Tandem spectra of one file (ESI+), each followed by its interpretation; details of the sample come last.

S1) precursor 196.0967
55.055	27	C4H7+
59.050	4	C3H7O+
70.065	8	C4H8N+
72.081	4
83.049	12	C5H7O+
84.044	4
84.081	12	C5H10N+
86.096	6
96.044	100	C5H6NO+
97.048	6
101.060	63	C5H9O2+ (C5H5NO lost)
102.063	4
112.087	5
129.102	4
131.002	4
136.112	4
149.012	7
196.097	65	C10H14NO3+ precursor
Interpretation: The ion is C10H14NO3+. Estimated probability 0.99. Retention time: 16 s.
Chance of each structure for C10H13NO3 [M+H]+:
  5-(4-oxo-1-pyridinyl)pentanoic acid, O=C(O)CCCCn1ccc(=O)cc1: 14%
  O=C([O-])CCCC[n+]1cccc(O)c1 (in silico): 3%
  something else: 83%

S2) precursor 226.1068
55.055	20	C4H7+
70.065	27	C4H8N+
83.049	11	C5H7O+
83.060	4
84.044	26	C4H6NO+
84.081	47	C5H10N+
85.028	24	C4H5O2+
85.065	8	C5H9O+
86.096	5	C5H12N+
87.044	13	C4H7O2+
96.044	62	C5H6NO+
101.060	48	C5H9O2+
108.044	40	C6H6NO+
110.071	7
112.050	6
116.071	60	C5H10NO2+
126.055	74	C6H8NO2+
127.058	5
130.086	11
137.107	6
140.034	37	C6H6NO3+ (C5H10O lost)
179.118	6
180.101	7	C10H14NO2+ (CH2O2 lost)
181.096	9
208.096	8	C11H14NO3+ (H2O lost)
209.091	7
209.128	12
226.107	100	C11H16NO4+ precursor
Interpretation: Likely formula C11H15NO4 ([M+H]+, ion C11H16NO4+). Estimated probability 0.81. Retention time: 20 s.

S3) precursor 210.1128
55.055	25	C4H7+
59.050	4	C3H7O+
69.034	5	C4H5O+
70.065	6	C4H8N+
72.081	3
83.049	13	C5H7O+
84.045	4
84.081	14	C5H10N+
86.096	6	C5H12N+
87.044	4
96.044	5	C5H6NO+
97.028	9	C5H5O2+
101.060	57	C5H9O2+
102.063	3
109.076	19
110.060	100	C6H8NO+
111.063	7
148.112	4
168.065	5	C8H10NO3+ (C3H6 lost)
210.112	58	C11H16NO3+ precursor
Interpretation: The ion is C11H16NO3+. Estimated probability 0.99. Retention time: 21 s.

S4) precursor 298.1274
70.065	4
84.081	10
85.028	5	C4H5O2+
87.031	8
91.054	14	C7H7+
108.044	5
120.081	45
121.084	5
130.065	10	C9H8N+
131.049	4	C9H7O+
131.058	19
132.081	26	C9H10N+
144.081	11	C10H10N+
156.081	13	C11H10N+
162.091	5	C10H12NO+
166.086	11	C9H12NO2+
174.091	4	C11H12NO+
178.086	8	C10H12NO2+
198.091	13	C13H12NO+
216.102	15	C13H14NO2+ (CH6O4 lost)
234.112	100	C13H16NO3+ (CH2O2 + H2O lost)
235.116	17
244.096	7	C14H14NO3+ (3 H2O lost)
252.123	12	C13H18NO4+ (CH2O2 lost)
262.107	67	C14H16NO4+ (2 H2O lost)
263.110	12
280.117	99	C14H18NO5+ (H2O lost)
281.120	18
Interpretation: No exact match. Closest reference: a known compound, O=CC(NC(Cc1ccccc1)C(=O)O)C(O)C(O)C(O)CO ([M+H]+ 328.1391), shifted by -30.0106 (-CH2O). Likely C14H19NO6, observed as [M+H]+. The scaffold is a hypothesis. Retention time: 33 s.

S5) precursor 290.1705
60.045	11	C2H6NO+
70.065	31	C4H8N+
72.081	20	C4H10N+
74.060	9	C3H8NO+
84.044	8	C4H6NO+
84.081	52	C5H10N+
86.096	100	C5H12N+
87.100	8
101.060	9	C5H9O2+
116.071	16	C5H10NO2+
120.065	19
120.080	9
126.091	13	C7H12NO+
129.102	9	C6H13N2O+
130.086	13
140.016	10
143.118	97	C7H15N2O+
144.102	19	C7H14NO2+
154.086	11	C8H12NO2+
171.113	17	C8H15N2O2+
173.128	54	C8H17N2O2+
187.144	20	C9H19N2O2+
191.118	26	C11H15N2O+ (CH9NO4 lost)
201.123	14	C9H17N2O3+ (C3H7NO2 lost)
215.139	9	C10H19N2O3+ (C2H5NO2 lost)
255.043	13
272.161	10	C12H22N3O4+ (H2O lost)
273.053	19
Interpretation: Likely formula C12H23N3O5 ([M+H]+, ion C12H24N3O5+). Estimated probability 0.91. Retention time: 35 s.
Chance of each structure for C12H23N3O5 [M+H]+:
  Gly-Thr-Ile, CCC(C)C(NC(=O)C(NC(=O)CN)C(C)O)C(=O)O: 8%
  Ser-Ala-Ile, CCC(C)C(NC(=O)C(C)NC(=O)C(N)CO)C(=O)O: 4%
  Gly-Ile-Thr, CCC(C)C(NC(=O)CN)C(=O)NC(C(=O)O)C(C)O: 4%
  something else: 84%

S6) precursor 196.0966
55.055	3	C4H7+
59.050	5	C3H7O+
70.065	3	C4H8N+
84.081	6	C5H10N+
89.060	47	C4H9O2+
90.063	3
96.044	68	C5H6NO+
97.048	4
101.060	3	C5H9O2+ (C5H5NO lost)
105.033	5	C7H5O+ (C3H9NO2 lost)
107.070	3
120.081	2
133.028	15	C8H5O2+ (C2H9NO lost)
133.086	10
134.097	4	C9H12N+ (CH2O3 lost)
136.076	10	C8H10NO+ (C2H4O2 lost)
137.059	5	C8H9O2+ (C2H5NO lost)
145.028	2
151.039	3	C8H7O3+ (C2H7N lost)
172.942	4
177.054	3
178.049	2
190.953	3
196.097	100	C10H14NO3+ precursor
Interpretation: The ion is C10H14NO3+. Estimated probability 0.92. Retention time: 38 s.

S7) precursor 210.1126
55.055	10	C4H7+
56.050	4	C3H6N+
70.065	11	C4H8N+
72.081	7	C4H10N+
82.065	15	C5H8N+
83.049	4	C5H7O+
84.081	55	C5H10N+
85.065	5	C5H9O+
86.096	6	C5H12N+
87.044	6	C4H7O2+
96.081	6	C6H10N+
98.096	5	C6H12N+
101.060	25	C5H9O2+
105.033	5	C7H5O+
110.060	54	C6H8NO+
120.080	12
126.022	17
129.102	5
148.112	100	C10H14N+ (CH2O3 lost)
149.059	8	C9H9O2+ (C2H7NO lost)
149.115	15
163.123	5
164.070	6	C9H10NO2+ (C2H6O lost)
165.139	5
167.070	7	C9H11O3+ (C2H5N lost)
192.065	6
192.102	10	C11H14NO2+ (H2O lost)
210.112	75	C11H16NO3+ precursor
Interpretation: The ion is C11H16NO3+. Estimated probability 1.00. Retention time: 42 s.

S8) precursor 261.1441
56.050	7	C3H6N+
70.065	10	C4H8N+
71.049	7	C4H7O+
84.044	62	C4H6NO+
84.081	23	C5H10N+
86.096	100	C5H12N+
87.100	6
101.071	7	C4H9N2O+
102.055	21	C4H8NO2+
104.053	7
116.070	8	C5H10NO2+
120.081	7
121.065	11	C8H9O+
129.066	11	C5H9N2O2+
130.086	9
132.102	89	C6H14NO2+
133.032	9
133.105	6
141.065	9	C6H9N2O2+
143.118	7	C7H15N2O+
150.058	13
197.128	91	C10H17N2O2+ (CH2O2 + H2O lost)
198.131	12
214.107	7	C10H16NO4+ (CH5NO lost)
216.123	6	C10H18NO4+ (CH3NO lost)
225.123	9	C11H17N2O3+ (2 H2O lost)
243.134	72	C11H19N2O4+ (H2O lost)
244.138	9
Interpretation: Likely formula C11H20N2O5 ([M+H]+, ion C11H21N2O5+). Likely class: Carboxylic acids and derivatives. Estimated probability 0.95. Retention time: 42 s.
Chance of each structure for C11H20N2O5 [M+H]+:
  glutamylisoleucine, CCC(C)C(NC(=O)C(N)CCC(=O)O)C(=O)O: 43%
  Glu-Leu, CC(C)CC(NC(=O)C(N)CCC(=O)O)C(=O)O: 3%
  gamma-Glu-Ile, CCC(C)C(NC(=O)CCC(N)C(=O)O)C(=O)O: 3%
  something else: 51%

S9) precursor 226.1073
55.055	8	C4H7+
59.050	1
70.065	1
82.065	6	C5H8N+
83.049	3	C5H7O+
84.081	1
100.076	1	C5H10NO+
101.060	12	C5H9O2+
126.055	31	C6H8NO2+
127.039	4	C6H7O3+ (C5H9NO lost)
127.058	2
166.086	2	C9H12NO2+ (C2H4O2 lost)
207.113	3
208.097	6	C11H14NO3+ (H2O lost)
226.107	100	C11H16NO4+ precursor
Interpretation: Likely formula C11H15NO4 ([M+H]+, ion C11H16NO4+). Estimated probability 0.95. Retention time: 43 s.
Chance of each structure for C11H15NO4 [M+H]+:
  5-(3-hydroxy-2-methyl-4-oxo-1-pyridinyl)pentanoic acid, Cc1c(O)c(=O)ccn1CCCCC(=O)O: 17%
  Cc1cc(O)cc(=O)n1CCCCC(=O)O (in silico): 6%
  something else: 77%

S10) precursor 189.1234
72.081	9	C4H10N+
84.045	5	C4H6NO+
84.081	10	C5H10N+
86.096	100	C5H12N+
87.100	5
114.091	4	C6H12NO+ (C2H5NO2 lost)
126.091	4	C7H12NO+ (CH5NO2 lost)
129.055	10	C6H9O3+ (C2H8N2 lost)
129.102	7	C6H13N2O+ (C2H4O2 lost)
130.123	6	C7H16NO+ (CHNO2 lost)
132.102	72	C6H14NO2+ (C2H3NO lost)
133.106	4
142.086	7	C7H12NO2+ (CH5NO lost)
143.118	43	C7H15N2O+ (CH2O2 lost)
144.044	4
144.121	4
146.060	29
162.055	3
189.123	5	C8H17N2O3+ precursor
Interpretation: Likely formula C8H16N2O3 ([M+H]+, ion C8H17N2O3+). Likely class: Carboxylic acids and derivatives. Estimated probability 0.92. Retention time: 44 s.
Chance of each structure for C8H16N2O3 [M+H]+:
  Gly-Ile, CCC(C)C(NC(=O)CN)C(=O)O: 15%
  Gly-Leu, CC(C)CC(NC(=O)CN)C(=O)O: 12%
  something else: 73%

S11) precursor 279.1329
70.065	24	C4H8N+ pyrrolinium (proline/pyrrolidine immonium)
72.081	6	C4H10N+
84.081	16	C5H10N+
86.096	8	C5H12N+
91.054	5	C7H7+ benzyl/tropylium
114.055	4	C5H8NO2+ (*N1CCCC1C(=O)O)
116.070	100	C5H10NO2+ (*N1CCCC1C(=O)O)
117.074	5
119.049	4	C8H7O+
120.081	6
136.076	83	C8H10NO+ tyrosine immonium
137.079	8
152.070	3
156.102	3
204.044	6
234.112	11	C13H16NO3+ (CH3NO lost)
262.106	8	C14H16NO4+ (NH3 lost)
279.133	24	C14H19N2O4+ precursor
Interpretation: Neutral formula C14H18N2O4 ([M+H]+); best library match tyrosyl-proline, SMILES NC(Cc1ccc(O)cc1)C(=O)N1CCCC1C(=O)O. (Organic acids and derivatives > Carboxylic acids and derivatives). Retention time: 45 s.

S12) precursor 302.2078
70.065	16	C4H8N+
72.081	45	C4H10N+
84.044	5	C4H6NO+
84.081	29	C5H10N+
86.096	100	C5H12N+
87.055	5	C3H7N2O+
87.100	4
102.091	27	C5H12NO+
110.071	4	C5H8N3+
116.070	15	C5H10NO2+
123.117	7	C9H15+
126.055	4
127.050	4	C5H7N2O2+
128.107	6	C7H14NO+
129.102	8	C6H13N2O+
130.086	7
132.101	4
143.117	4	C7H15N2O+
147.112	6	C6H15N2O2+
158.117	5	C8H16NO2+
169.097	4	C8H13N2O2+
185.165	57	C10H21N2O+
186.168	5
189.123	9	C8H17N2O3+
203.140	6	C9H19N2O3+ (C5H9NO lost)
213.160	17	C11H21N2O2+ (C3H7NO2 lost)
223.107	5
240.134	4	C11H18N3O3+ (C3H10O lost)
Interpretation: Likely formula C14H27N3O4 ([M+H]+, ion C14H28N3O4+). Estimated probability 0.97. Retention time: 48 s.
Chance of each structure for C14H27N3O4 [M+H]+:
  Ile-Val-Ala, CCC(C)C(N)C(=O)NC(C(=O)NC(C)C(=O)O)C(C)C: 6%
  Val-Ile-Ala, CCC(C)C(NC(=O)C(N)C(C)C)C(=O)NC(C)C(=O)O: 4%
  something else: 90%

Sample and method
Source: Mus musculus
Instrument: Q Exactive
Strain: C57BL/6N
Material: feces
Method: C18 UHPLC, Q Exactive, positive mode
Project: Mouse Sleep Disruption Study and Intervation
Tags: Sleep Disruption
Repository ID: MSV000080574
